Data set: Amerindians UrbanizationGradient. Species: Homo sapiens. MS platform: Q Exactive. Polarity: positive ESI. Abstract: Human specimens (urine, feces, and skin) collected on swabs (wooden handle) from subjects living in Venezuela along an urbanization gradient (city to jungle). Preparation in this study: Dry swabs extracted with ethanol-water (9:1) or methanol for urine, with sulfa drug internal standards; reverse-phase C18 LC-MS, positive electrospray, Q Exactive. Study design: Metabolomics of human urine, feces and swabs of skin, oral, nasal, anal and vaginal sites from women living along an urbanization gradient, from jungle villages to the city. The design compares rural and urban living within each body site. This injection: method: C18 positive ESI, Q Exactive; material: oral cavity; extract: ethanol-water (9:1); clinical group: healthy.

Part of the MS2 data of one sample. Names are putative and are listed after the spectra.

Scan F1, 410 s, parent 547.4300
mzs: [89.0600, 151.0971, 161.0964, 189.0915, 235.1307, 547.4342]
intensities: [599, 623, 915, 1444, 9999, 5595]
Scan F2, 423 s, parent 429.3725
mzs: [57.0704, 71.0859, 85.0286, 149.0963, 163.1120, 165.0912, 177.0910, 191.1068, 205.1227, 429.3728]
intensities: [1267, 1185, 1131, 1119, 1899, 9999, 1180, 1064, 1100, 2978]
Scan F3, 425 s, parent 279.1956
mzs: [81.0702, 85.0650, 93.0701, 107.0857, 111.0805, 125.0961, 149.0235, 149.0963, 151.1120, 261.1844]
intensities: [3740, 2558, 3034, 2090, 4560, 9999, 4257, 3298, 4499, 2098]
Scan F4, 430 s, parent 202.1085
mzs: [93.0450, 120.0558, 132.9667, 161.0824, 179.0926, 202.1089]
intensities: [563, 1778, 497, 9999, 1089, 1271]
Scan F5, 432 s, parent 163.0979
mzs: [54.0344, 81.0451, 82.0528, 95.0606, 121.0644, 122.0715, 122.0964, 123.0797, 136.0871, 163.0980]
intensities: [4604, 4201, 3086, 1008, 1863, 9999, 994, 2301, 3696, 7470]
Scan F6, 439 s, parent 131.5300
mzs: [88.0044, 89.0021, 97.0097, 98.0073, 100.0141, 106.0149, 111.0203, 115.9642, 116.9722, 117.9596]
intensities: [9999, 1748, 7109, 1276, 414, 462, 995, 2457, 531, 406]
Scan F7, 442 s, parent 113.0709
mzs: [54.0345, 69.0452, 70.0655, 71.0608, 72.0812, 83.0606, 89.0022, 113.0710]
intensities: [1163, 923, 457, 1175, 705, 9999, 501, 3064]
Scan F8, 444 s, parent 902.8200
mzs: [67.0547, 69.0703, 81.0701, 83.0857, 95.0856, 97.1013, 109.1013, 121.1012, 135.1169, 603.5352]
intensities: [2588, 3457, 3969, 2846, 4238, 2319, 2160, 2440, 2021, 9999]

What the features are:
F1 (547.4300): Not annotated.
F2 (429.3725): Composition C29H49O2+; not identified further. Class: Prenol lipids.
Possible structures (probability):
- 0.12 Cc1c(C)c2c(c(C)c1O)C=CC(C)(CCCC(C)CCCC(C)CCCC(C)C)O2 as [M+H]+
- 0.09 Tocopherylquinone, CC1=C(C)C(=O)C(CCC(C)(O)CCCC(C)CCCC(C)CCCC(C)C)=C(C)C1=O as [M+H-H2O]+
- 0.04 Cc1c(C)c2c(c(C)c1O)CCC(C)(CCCC(C)CCCC(C)CCCC(C)(C)O)O2 as [M+H-H2O]+
- 0.03 13-hydroxy-alpha-tocopherol, Cc1c(C)c2c(c(C)c1O)CCC(C)(CCCC(C)CCCC(C)CCCC(C)CO)O2 as [M+H-H2O]+
- 0.72 none of these
Fragment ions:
- 57.0704: C4H9+
- 71.0859: C5H11+
- 85.0286: C4H5O2+
- 149.0963: C10H13O+
- 163.1120: C11H15O+
- 165.0912: C10H13O2+
- 177.0910: C11H13O2+
- 191.1068: C12H15O2+
- 205.1227: C13H17O2+
- 429.3728: C29H49O2+ precursor
F3 (279.1956): Composition C17H27O3+; not identified further. Confidence 1.00.
Fragment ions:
- 81.0702: C6H9+
- 85.0650: C5H9O+
- 93.0701: C7H9+
- 107.0857: C8H11+
- 111.0805: C7H11O+
- 149.0963: C10H13O+
- 151.1120: C10H15O+
- 261.1844: C17H25O2+ (loss of H2O)
F4 (202.1085): Composition C10H12N5+; not identified further.
Fragment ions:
- 93.0450: C5H5N2+
- 120.0558: C6H6N3+ (loss of C4H6N2)
- 161.0824: C8H9N4+ (loss of C2H3N)
- 202.1089: C10H12N5+ precursor
F5 (163.0979): Composition C8H11N4+; not identified further.
Fragment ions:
- 54.0344: C3H4N+
- 81.0451: C4H5N2+ (loss of C4H6N2)
- 95.0606: C5H7N2+ (loss of C3H4N2)
- 121.0644: C6H7N3+•
- 122.0715: C6H8N3+ (loss of C2H3N)
- 136.0871: C7H10N3+ (loss of HCN)
- 163.0980: C8H11N4+ precursor
F6 (131.5300): Not annotated.
F7 (113.0709): Composition C5H9N2O+; not identified further. Confidence 1.00.
Possible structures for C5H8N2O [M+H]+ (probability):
- 0.24 2H-pyrimidin-1-ylmethanol, OCN1C=CC=NC1
- 0.03 N#CCCN1COC1 (in silico)
- 0.73 none of these
Fragment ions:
- 54.0345: C3H4N+ (loss of C2H5NO)
- 69.0452: C3H5N2+ (loss of C2H4O)
- 70.0655: C4H8N+ (loss of HNCO)
- 71.0608: C3H7N2+ (loss of C2H2O)
- 83.0606: C4H7N2+ (loss of CH2O)
- 113.0710: C5H9N2O+ precursor
F8 (902.8200): [M+NH4]+ of TG 54:3, C57H104O6 (rule-based lipid annotation).
Fragment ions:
- 67.0547: C5H7+
- 69.0703: C5H9+
- 81.0701: C6H9+
- 83.0857: C6H11+
- 95.0856: C7H11+
- 97.1013: C7H13+
- 109.1013: C8H13+
- 603.5352: C39H71O4+
